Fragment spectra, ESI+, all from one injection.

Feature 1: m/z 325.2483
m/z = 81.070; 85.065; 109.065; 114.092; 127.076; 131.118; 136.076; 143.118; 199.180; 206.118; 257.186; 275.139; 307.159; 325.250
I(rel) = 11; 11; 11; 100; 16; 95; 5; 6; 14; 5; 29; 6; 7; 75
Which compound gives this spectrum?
The ion is C18H33N2O3+. Retention time: 4.3 min.
Annotated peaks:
- 325.250: C18H33N2O3+ precursor
- 257.186: C13H25N2O3+
- 199.180: C11H23N2O+
- 143.118: C7H15N2O+
- 136.076: C8H10NO+
- 131.118: C6H15N2O+
- 127.076: C7H11O2+
- 114.092: C6H12NO+
- 109.065: C7H9O+
- 85.065: C5H9O+
- 81.070: C6H9+

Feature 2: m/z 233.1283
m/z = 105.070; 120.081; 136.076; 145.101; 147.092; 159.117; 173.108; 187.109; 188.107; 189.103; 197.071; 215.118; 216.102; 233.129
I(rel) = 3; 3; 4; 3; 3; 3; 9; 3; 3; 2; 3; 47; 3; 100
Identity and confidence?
The ion is C13H17N2O2+. Retention time: 4.1 min.
Annotated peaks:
- 233.129: C13H17N2O2+ precursor
- 216.102: C13H14NO2+
- 215.118: C13H15N2O+
- 189.103: C11H13N2O+
- 188.107: C12H14NO+
- 173.108: C11H13N2+
- 159.117: C12H15+
- 147.092: C9H11N2+
- 145.101: C11H13+
- 136.076: C8H10NO+
- 120.081: C8H10N+
- 105.070: C8H9+

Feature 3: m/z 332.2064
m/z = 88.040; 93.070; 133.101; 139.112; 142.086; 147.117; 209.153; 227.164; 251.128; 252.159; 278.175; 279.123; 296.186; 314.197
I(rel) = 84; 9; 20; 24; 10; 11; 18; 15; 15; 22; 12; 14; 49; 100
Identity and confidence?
Ion C16H30NO6+, likely [M+H]+ of C16H29NO6; structure open. Retention time: 3.7 min.
Annotated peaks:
- 314.197: C16H28NO5+
- 296.186: C16H26NO4+
- 278.175: C16H24NO3+
- 252.159: C14H22NO3+
- 251.128: C14H19O4+
- 227.164: C13H23O3+
- 209.153: C13H21O2+
- 147.117: C11H15+
- 142.086: C7H12NO2+
- 139.112: C9H15O+
- 93.070: C7H9+
- 88.040: C3H6NO2+

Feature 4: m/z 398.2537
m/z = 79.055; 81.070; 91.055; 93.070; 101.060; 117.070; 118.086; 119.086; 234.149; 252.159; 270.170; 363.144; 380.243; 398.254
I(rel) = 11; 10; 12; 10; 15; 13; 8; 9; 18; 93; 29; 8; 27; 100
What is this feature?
Tentative composition C21H36NO6+. Retention time: 4.3 min.
Annotated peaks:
- 398.254: C21H36NO6+ precursor
- 380.243: C21H34NO5+
- 270.170: C14H24NO4+
- 252.159: C14H22NO3+
- 234.149: C14H20NO2+
- 119.086: C9H11+
- 118.086: C5H12NO2+
- 117.070: C9H9+
- 101.060: C5H9O2+
- 93.070: C7H9+
- 91.055: C7H7+
- 81.070: C6H9+
- 79.055: C6H7+

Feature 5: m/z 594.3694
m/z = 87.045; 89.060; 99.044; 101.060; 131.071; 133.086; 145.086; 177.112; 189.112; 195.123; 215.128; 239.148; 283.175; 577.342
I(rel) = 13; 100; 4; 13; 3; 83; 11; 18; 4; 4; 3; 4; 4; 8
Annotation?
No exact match. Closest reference: dodecaethylene glycol, OCCOCCOCCOCCOCCOCCOCCOCCOCCOCCOCCOCCO ([M+NH4]+ 564.3590), shifted by +30.0106 (+CH2O). Likely C25H52O14, observed as [M+NH4]+. The link is tentative. Retention time: 4.2 min.
Annotated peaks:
- 177.112: C8H17O4+
- 131.071: C6H11O3+
- 89.060: C4H9O2+
- 87.045: C4H7O2+

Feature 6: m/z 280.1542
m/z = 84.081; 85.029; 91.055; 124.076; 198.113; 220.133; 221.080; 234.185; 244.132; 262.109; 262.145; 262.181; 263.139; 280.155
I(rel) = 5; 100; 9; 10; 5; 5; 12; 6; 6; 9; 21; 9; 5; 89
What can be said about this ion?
The ion is C15H22NO4+. Retention time: 3.8 min.
Annotated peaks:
- 280.155: C15H22NO4+ precursor
- 262.145: C15H20NO3+
- 221.080: C12H13O4+
- 220.133: C13H18NO2+
- 198.113: C10H16NO3+
- 124.076: C7H10NO+
- 91.055: C7H7+
- 85.029: C4H5O2+
- 84.081: C5H10N+

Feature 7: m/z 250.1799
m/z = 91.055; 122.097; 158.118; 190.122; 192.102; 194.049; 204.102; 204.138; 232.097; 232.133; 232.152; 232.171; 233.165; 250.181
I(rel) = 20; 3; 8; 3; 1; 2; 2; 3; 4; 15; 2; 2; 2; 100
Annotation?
The ion is C15H24NO2+. Retention time: 3.6 min.
Possible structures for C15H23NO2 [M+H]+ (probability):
- 8-(benzylamino)octanoic acid, O=C(O)CCCCCCCNCc1ccccc1 (0.27)
- 6-(1-phenylpropan-2-ylamino)hexanoic acid, CC(Cc1ccccc1)NCCCCCC(=O)O (0.10)
- other (0.63)
Annotated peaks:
- 250.181: C15H24NO2+ precursor
- 204.138: C13H18NO+
- 192.102: C11H14NO2+
- 158.118: C8H16NO2+
- 122.097: C8H12N+
- 91.055: C7H7+

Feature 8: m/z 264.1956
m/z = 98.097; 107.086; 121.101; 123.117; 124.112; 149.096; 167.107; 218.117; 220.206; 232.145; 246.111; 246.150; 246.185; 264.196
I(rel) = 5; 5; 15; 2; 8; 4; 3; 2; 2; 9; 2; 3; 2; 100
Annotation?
The ion is C16H26NO2+. Retention time: 4.0 min.
Annotated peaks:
- 264.196: C16H26NO2+ precursor
- 246.185: C16H24NO+
- 220.206: C15H26N+
- 167.107: C10H15O2+
- 149.096: C10H13O+
- 124.112: C8H14N+
- 123.117: C9H15+
- 107.086: C8H11+
- 98.097: C6H12N+

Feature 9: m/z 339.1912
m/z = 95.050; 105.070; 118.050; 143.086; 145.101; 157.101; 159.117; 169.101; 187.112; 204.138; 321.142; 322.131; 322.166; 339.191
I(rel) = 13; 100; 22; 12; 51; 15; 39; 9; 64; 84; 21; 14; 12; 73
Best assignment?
Level 4: C17H26N2O5 | [M+H]+. Retention time: 3.6 min.
Annotated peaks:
- 339.191: C17H27N2O5+ precursor
- 322.166: C17H24NO5+
- 204.138: C13H18NO+
- 187.112: C13H15O+
- 169.101: C13H13+
- 159.117: C12H15+
- 157.101: C12H13+
- 145.101: C11H13+
- 143.086: C11H11+
- 118.050: C4H8NO3+
- 105.070: C8H9+
- 95.050: C6H7O+

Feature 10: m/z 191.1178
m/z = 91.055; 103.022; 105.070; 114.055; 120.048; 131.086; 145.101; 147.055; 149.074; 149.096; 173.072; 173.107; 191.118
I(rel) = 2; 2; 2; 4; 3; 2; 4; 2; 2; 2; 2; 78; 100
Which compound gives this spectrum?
The ion is C11H15N2O+. Retention time: 3.7 min.
Annotated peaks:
- 191.118: C11H15N2O+ precursor
- 173.107: C11H13N2+

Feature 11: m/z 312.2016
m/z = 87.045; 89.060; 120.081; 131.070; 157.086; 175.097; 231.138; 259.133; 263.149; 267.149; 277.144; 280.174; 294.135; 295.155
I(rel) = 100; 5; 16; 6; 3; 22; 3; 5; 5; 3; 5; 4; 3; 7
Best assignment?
Ion C13H30NO7+, likely [M+NH4]+ of C13H26O7; structure open. Likely class: Organooxygen compounds. Retention time: 3.9 min.
Possible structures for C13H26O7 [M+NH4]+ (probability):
- COCCOCCOCCOCCOCCOC(C)=O (0.18)
- 2-methoxy-1,4,7,10,13,16-hexaoxacyclooctadecane, COC1COCCOCCOCCOCCOCCO1 (0.07)
- COCCOCCOCCOCCOCCOCC=O (0.03)
- other (0.72)
Annotated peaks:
- 263.149: C12H23O6+
- 131.070: C6H11O3+
- 89.060: C4H9O2+
- 87.045: C4H7O2+

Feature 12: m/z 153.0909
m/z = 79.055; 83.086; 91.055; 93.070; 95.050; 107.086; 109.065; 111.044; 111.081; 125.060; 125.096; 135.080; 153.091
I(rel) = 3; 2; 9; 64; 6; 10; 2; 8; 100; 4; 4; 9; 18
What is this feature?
The ion is C9H13O2+. Retention time: 4.2 min.
Annotated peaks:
- 153.091: C9H13O2+ precursor
- 135.080: C9H11O+
- 125.060: C7H9O2+
- 111.081: C7H11O+
- 111.044: C6H7O2+
- 107.086: C8H11+
- 95.050: C6H7O+
- 93.070: C7H9+
- 91.055: C7H7+

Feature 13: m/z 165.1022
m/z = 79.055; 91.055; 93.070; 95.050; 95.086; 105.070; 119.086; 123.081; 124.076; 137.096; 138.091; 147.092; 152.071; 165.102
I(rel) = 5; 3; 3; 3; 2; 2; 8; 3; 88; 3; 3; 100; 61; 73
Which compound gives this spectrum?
The ion is C9H13N2O+. Likely class: Pyridines and derivatives. Retention time: 4.1 min.
Annotated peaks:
- 165.102: C9H13N2O+ precursor
- 147.092: C9H11N2+
- 124.076: C7H10NO+
- 79.055: C6H7+

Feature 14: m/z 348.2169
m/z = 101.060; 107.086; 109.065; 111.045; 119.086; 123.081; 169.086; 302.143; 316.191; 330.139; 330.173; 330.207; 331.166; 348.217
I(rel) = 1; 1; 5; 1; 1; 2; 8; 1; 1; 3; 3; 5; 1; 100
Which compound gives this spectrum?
The ion is C20H30NO4+. Retention time: 4.1 min.
Annotated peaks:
- 348.217: C20H30NO4+ precursor
- 330.207: C20H28NO3+
- 316.191: C19H26NO3+
- 169.086: C9H13O3+
- 123.081: C8H11O+
- 119.086: C9H11+
- 111.045: C6H7O2+
- 109.065: C7H9O+
- 107.086: C8H11+
- 101.060: C5H9O2+

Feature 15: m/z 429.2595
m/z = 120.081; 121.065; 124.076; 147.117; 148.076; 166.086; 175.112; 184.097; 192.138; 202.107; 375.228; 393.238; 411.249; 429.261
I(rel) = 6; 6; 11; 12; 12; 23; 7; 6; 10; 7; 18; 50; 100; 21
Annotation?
Ion C21H37N2O7+, likely [M+H]+ of C21H36N2O7; structure open. Retention time: 4.1 min.
Annotated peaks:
- 429.261: C21H37N2O7+ precursor
- 411.249: C21H35N2O6+
- 393.238: C21H33N2O5+
- 375.228: C21H31N2O4+
- 202.107: C9H16NO4+
- 192.138: C12H18NO+
- 184.097: C9H14NO3+
- 175.112: C12H15O+
- 166.086: C9H12NO2+
- 148.076: C9H10NO+
- 147.117: C11H15+
- 124.076: C7H10NO+
- 121.065: C8H9O+
- 120.081: C8H10N+

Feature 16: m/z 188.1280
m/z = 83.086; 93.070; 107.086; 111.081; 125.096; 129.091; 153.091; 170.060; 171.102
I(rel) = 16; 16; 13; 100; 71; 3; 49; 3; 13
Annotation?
The ion is C9H18NO3+. Likely class: Lactones. Retention time: 4.2 min.
Annotated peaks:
- 171.102: C9H15O3+
- 153.091: C9H13O2+
- 125.096: C8H13O+
- 111.081: C7H11O+
- 107.086: C8H11+
- 93.070: C7H9+
- 83.086: C6H11+

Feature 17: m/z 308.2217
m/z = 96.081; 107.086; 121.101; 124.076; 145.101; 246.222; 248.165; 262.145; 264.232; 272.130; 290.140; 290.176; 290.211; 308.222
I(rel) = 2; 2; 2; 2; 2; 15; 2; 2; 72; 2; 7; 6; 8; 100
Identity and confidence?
Tentative composition C18H30NO3+. Retention time: 4.3 min.
Annotated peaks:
- 308.222: C18H30NO3+ precursor
- 290.211: C18H28NO2+
- 264.232: C17H30NO+
- 246.222: C17H28N+

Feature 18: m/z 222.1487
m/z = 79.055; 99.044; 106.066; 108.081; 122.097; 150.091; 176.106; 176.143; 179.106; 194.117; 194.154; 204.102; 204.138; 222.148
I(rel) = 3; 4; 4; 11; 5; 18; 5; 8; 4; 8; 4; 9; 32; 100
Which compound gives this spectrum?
The ion is C13H20NO2+. Retention time: 3.6 min.
Annotated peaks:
- 222.148: C13H20NO2+ precursor
- 204.138: C13H18NO+
- 194.154: C12H20NO+
- 194.117: C11H16NO2+
- 179.106: C11H15O2+
- 176.143: C12H18N+
- 150.091: C9H12NO+
- 122.097: C8H12N+
- 108.081: C7H10N+
- 106.066: C7H8N+
- 99.044: C5H7O2+
- 79.055: C6H7+

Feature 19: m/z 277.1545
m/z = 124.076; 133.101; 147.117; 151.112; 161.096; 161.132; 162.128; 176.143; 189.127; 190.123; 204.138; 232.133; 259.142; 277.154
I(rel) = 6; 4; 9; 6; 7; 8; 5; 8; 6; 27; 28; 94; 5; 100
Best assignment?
Ion C15H21N2O3+, likely [M+H]+ of C15H20N2O3; structure open. Retention time: 4.3 min.
Annotated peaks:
- 277.154: C15H21N2O3+ precursor
- 232.133: C14H18NO2+
- 204.138: C13H18NO+
- 190.123: C12H16NO+
- 189.127: C13H17O+
- 176.143: C12H18N+
- 162.128: C11H16N+
- 161.132: C12H17+
- 161.096: C11H13O+
- 151.112: C10H15O+
- 147.117: C11H15+
- 124.076: C7H10NO+

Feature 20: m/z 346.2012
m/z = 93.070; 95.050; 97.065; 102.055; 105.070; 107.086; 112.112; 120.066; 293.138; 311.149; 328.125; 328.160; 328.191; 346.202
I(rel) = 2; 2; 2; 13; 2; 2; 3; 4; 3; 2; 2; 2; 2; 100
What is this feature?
Formula only (level 4): ion C20H28NO4+; adduct uncertain. Retention time: 4.1 min.
Annotated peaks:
- 346.202: C20H28NO4+ precursor
- 328.191: C20H26NO3+
- 120.066: C4H10NO3+
- 112.112: C7H14N+
- 107.086: C8H11+
- 105.070: C8H9+
- 102.055: C4H8NO2+
- 97.065: C6H9O+
- 95.050: C6H7O+
- 93.070: C7H9+

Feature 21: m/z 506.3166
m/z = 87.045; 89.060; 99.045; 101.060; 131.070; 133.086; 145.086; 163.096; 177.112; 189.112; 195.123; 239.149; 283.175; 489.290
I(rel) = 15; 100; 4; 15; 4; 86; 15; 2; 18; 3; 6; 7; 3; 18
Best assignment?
Level 3: related to the [M+NH4]+ ion of undecaethylene glycol, OCCOCCOCCOCCOCCOCCOCCOCCOCCOCCOCCO, with -CH2 (-14.0157 Da). Likely C21H44O12, observed as [M+NH4]+. The link is tentative. Retention time: 3.8 min.
Annotated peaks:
- 489.290: C21H45O12+
- 177.112: C8H17O4+
- 163.096: C7H15O4+
- 131.070: C6H11O3+
- 89.060: C4H9O2+
- 87.045: C4H7O2+

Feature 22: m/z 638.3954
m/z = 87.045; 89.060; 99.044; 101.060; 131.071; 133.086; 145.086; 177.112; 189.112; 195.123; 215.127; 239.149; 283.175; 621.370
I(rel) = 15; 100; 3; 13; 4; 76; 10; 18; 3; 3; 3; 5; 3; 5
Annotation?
Ion C27H60NO15+, likely [M+NH4]+ of C27H56O15; structure open. Likely class: Glycerolipids. Retention time: 4.3 min.
Possible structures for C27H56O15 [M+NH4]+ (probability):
- OCCOCCOCCOCCOCCOCCOCCOCCOCCOCCOCCOCOCCOCCO (0.11)
- OCCOCCOCCOCCOCCOCCOCC(O)COCCOCCOCCOCCOCCOCCO (in silico) (0.10)
- other (0.79)
Annotated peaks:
- 621.370: C27H57O15+
- 239.149: C10H23O6+
- 177.112: C8H17O4+
- 145.086: C7H13O3+
- 101.060: C5H9O2+
- 89.060: C4H9O2+
- 87.045: C4H7O2+

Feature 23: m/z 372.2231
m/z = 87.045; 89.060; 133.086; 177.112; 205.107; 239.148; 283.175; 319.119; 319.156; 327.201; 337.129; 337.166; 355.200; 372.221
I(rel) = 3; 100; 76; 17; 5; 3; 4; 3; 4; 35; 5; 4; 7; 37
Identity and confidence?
Ion C15H34NO9+, likely [M+NH4]+ of C15H30O9; structure open. Retention time: 4.0 min.
Possible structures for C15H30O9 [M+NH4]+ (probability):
- O=C(O)CCOCCOCCOCCOCCOCCOCCO (0.11)
- O=COCCOCCOCCOCCOCCOCCOCCO (in silico) (0.10)
- other (0.79)
Annotated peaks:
- 372.221: C15H34NO9+ precursor
- 327.201: C14H31O8+
- 177.112: C8H17O4+
- 89.060: C4H9O2+

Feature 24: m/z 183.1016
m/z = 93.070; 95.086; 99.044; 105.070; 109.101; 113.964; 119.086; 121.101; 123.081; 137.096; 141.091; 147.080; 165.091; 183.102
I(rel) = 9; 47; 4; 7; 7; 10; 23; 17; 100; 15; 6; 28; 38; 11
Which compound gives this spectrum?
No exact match. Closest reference: a known compound, COc1ccc(OC)c(CCN)c1 ([M+H]+ 182.1176), shifted by +0.9840 (+O -HN). Formula C10H14O3, [M+H]+. The formula is firmer than the structure. Retention time: 4.3 min.
Annotated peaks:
- 183.102: C10H15O3+ precursor
- 165.091: C10H13O2+
- 147.080: C10H11O+
- 141.091: C8H13O2+
- 137.096: C9H13O+
- 123.081: C8H11O+
- 119.086: C9H11+
- 109.101: C8H13+
- 105.070: C8H9+
- 95.086: C7H11+
- 93.070: C7H9+

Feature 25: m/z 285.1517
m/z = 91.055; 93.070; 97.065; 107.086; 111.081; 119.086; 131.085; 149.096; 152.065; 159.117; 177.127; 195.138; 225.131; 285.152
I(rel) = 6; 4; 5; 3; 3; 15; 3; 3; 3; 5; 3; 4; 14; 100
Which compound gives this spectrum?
Tentative composition C15H25O3S+. Retention time: 4.0 min.
Annotated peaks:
- 285.152: C15H25O3S+ precursor
- 225.131: C13H21OS+
- 195.138: C12H19O2+
- 177.127: C12H17O+
- 159.117: C12H15+
- 152.065: C9H12S+•
- 149.096: C10H13O+
- 131.085: C10H11+
- 119.086: C9H11+
- 111.081: C7H11O+
- 107.086: C8H11+
- 97.065: C6H9O+
- 93.070: C7H9+
- 91.055: C7H7+

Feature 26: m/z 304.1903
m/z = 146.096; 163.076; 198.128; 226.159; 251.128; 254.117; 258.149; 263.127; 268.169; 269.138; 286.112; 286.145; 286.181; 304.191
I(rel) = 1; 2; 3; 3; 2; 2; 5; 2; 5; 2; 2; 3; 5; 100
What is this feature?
The ion is C18H26NO3+. Retention time: 4.0 min.
Annotated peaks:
- 304.191: C18H26NO3+ precursor
- 286.181: C18H24NO2+
- 258.149: C16H20NO2+
- 226.159: C16H20N+
- 198.128: C14H16N+
- 163.076: C10H11O2+
- 146.096: C10H12N+

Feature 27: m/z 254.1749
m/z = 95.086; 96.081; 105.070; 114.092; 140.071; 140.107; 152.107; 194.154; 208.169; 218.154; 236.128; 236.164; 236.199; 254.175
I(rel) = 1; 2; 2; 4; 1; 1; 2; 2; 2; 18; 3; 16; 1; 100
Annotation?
Ion C14H24NO3+, likely [M+H]+ of C14H23NO3; structure open. Retention time: 3.6 min.
Annotated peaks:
- 254.175: C14H24NO3+ precursor
- 236.164: C14H22NO2+
- 218.154: C14H20NO+
- 208.169: C13H22NO+
- 194.154: C12H20NO+
- 152.107: C9H14NO+
- 140.107: C8H14NO+
- 140.071: C7H10NO2+
- 114.092: C6H12NO+
- 105.070: C8H9+
- 96.081: C6H10N+
- 95.086: C7H11+

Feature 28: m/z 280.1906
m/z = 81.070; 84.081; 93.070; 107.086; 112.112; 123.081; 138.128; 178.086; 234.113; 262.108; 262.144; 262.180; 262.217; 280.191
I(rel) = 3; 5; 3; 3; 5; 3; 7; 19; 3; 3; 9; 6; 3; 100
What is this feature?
The ion is C16H26NO3+. Retention time: 3.9 min.
Annotated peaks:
- 280.191: C16H26NO3+ precursor
- 262.180: C16H24NO2+
- 178.086: C10H12NO2+
- 138.128: C9H16N+
- 123.081: C8H11O+
- 112.112: C7H14N+
- 107.086: C8H11+
- 93.070: C7H9+
- 84.081: C5H10N+
- 81.070: C6H9+

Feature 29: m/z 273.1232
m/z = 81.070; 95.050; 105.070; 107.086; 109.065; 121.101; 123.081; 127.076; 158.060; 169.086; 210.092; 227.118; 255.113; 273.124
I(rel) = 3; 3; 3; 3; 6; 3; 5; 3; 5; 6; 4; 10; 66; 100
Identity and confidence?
The ion is C15H17N2O3+. Retention time: 3.9 min.
Annotated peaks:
- 273.124: C15H17N2O3+ precursor
- 255.113: C15H15N2O2+
- 227.118: C14H15N2O+
- 210.092: C14H12NO+
- 169.086: C9H13O3+
- 158.060: C10H8NO+
- 127.076: C7H11O2+
- 123.081: C8H11O+
- 109.065: C7H9O+
- 107.086: C8H11+
- 105.070: C8H9+
- 95.050: C6H7O+
- 81.070: C6H9+

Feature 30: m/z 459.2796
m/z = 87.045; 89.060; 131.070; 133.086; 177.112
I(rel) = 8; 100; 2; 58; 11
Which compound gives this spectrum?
The ion is C20H43O11+. Likely class: Organooxygen compounds. Retention time: 4.1 min.
Annotated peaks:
- 177.112: C8H17O4+
- 89.060: C4H9O2+
- 87.045: C4H7O2+

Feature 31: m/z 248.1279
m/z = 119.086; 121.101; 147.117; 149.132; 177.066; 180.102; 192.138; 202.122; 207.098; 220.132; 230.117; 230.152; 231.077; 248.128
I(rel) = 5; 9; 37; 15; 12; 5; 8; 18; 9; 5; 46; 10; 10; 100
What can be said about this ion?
The ion is C14H18NO3+. Retention time: 4.2 min.
Annotated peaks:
- 248.128: C14H18NO3+ precursor
- 230.117: C14H16NO2+
- 202.122: C13H16NO+
- 192.138: C12H18NO+
- 180.102: C10H14NO2+
- 149.132: C11H17+
- 147.117: C11H15+
- 119.086: C9H11+

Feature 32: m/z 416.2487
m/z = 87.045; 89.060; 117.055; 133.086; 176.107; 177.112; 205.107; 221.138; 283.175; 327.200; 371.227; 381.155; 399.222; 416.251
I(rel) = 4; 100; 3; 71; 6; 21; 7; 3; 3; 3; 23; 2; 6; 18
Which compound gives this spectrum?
Ion C17H38NO10+, likely [M+NH4]+ of C17H34O10; structure open. Retention time: 4.2 min.
Possible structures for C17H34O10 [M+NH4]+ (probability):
- O=COCCOCCOCCOCCOCCOCCOCCOCCO (in silico) (0.20)
- other (0.80)
Annotated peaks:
- 416.251: C17H38NO10+ precursor
- 371.227: C16H35O9+
- 205.107: C9H17O5+
- 177.112: C8H17O4+
- 176.107: C11H14NO+
- 89.060: C4H9O2+
- 87.045: C4H7O2+

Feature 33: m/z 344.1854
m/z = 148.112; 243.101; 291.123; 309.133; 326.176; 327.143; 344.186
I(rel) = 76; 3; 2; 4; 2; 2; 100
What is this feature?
Tentative composition C20H26NO4+. Retention time: 4.2 min.
Annotated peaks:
- 344.186: C20H26NO4+ precursor
- 148.112: C10H14N+

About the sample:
Source given for the study: environmental samples
Acquired on: Q Exactive
Study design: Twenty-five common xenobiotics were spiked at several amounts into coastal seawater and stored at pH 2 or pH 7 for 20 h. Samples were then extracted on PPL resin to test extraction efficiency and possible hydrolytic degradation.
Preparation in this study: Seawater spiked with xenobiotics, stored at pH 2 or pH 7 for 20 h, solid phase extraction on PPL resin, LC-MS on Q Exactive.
Time: 20 h
Material: seawater extracted on PPL resin
Dose: 10 ng
Setting: coastal seawater pier
Treatment: xenobiotic mix spike
Storage ph: 7
Project: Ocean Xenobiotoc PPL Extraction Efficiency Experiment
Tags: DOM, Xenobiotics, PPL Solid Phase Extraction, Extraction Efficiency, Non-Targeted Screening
